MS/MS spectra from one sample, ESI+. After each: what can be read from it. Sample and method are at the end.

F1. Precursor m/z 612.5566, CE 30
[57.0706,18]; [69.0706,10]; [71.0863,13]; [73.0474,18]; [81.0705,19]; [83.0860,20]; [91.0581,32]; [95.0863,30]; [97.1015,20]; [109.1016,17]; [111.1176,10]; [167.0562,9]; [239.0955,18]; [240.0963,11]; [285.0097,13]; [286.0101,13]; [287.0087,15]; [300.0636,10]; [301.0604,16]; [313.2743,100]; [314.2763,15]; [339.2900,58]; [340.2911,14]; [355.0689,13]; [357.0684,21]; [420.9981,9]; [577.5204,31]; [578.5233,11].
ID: C37H74NO5+; most likely C37H70O5 as [M+NH4]+. No structure assigned. Likely class: Glycerolipids. Retention time: 2308 s.

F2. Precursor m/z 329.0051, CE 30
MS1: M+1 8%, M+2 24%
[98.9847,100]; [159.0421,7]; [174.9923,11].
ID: No confident match or formula. Retention time: 2611 s.

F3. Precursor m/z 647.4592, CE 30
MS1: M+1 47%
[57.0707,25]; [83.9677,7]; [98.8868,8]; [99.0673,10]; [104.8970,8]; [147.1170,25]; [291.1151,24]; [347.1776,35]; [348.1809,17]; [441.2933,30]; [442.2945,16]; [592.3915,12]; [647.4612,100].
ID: C42H64O3P+; most likely C42H63O3P as [M+H]+. No structure assigned. Likely class: Benzene and substituted derivatives. Retention time: 2464 s.
Possible structures for C42H63O3P [M+H]+ (probability): Irgafos 168, CC(C)(C)c1ccc(OP(Oc2ccc(C(C)(C)C)cc2C(C)(C)C)Oc2ccc(C(C)(C)C)cc2C(C)(C)C)c(C(C)(C)C)c1: 0.30; tris(3,5-ditert-butylphenyl) phosphite, CC(C)(C)c1cc(OP(Oc2cc(C(C)(C)C)cc(C(C)(C)C)c2)Oc2cc(C(C)(C)C)cc(C(C)(C)C)c2)cc(C(C)(C)C)c1: 0.05; none of these: 0.65

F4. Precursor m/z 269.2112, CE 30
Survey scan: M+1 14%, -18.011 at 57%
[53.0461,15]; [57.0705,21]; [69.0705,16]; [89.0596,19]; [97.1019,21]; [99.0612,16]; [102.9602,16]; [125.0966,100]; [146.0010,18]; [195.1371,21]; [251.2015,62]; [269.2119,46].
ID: Ion formula probably C16H29O3+. Retention time: 3298 s.

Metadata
Organism listed for the study: Reticulitermes speratus
MS platform: Q Exactive
Sample metadata: isolate: QF_MT548; tissue: Queen food; organism: Reticulitermes speratus
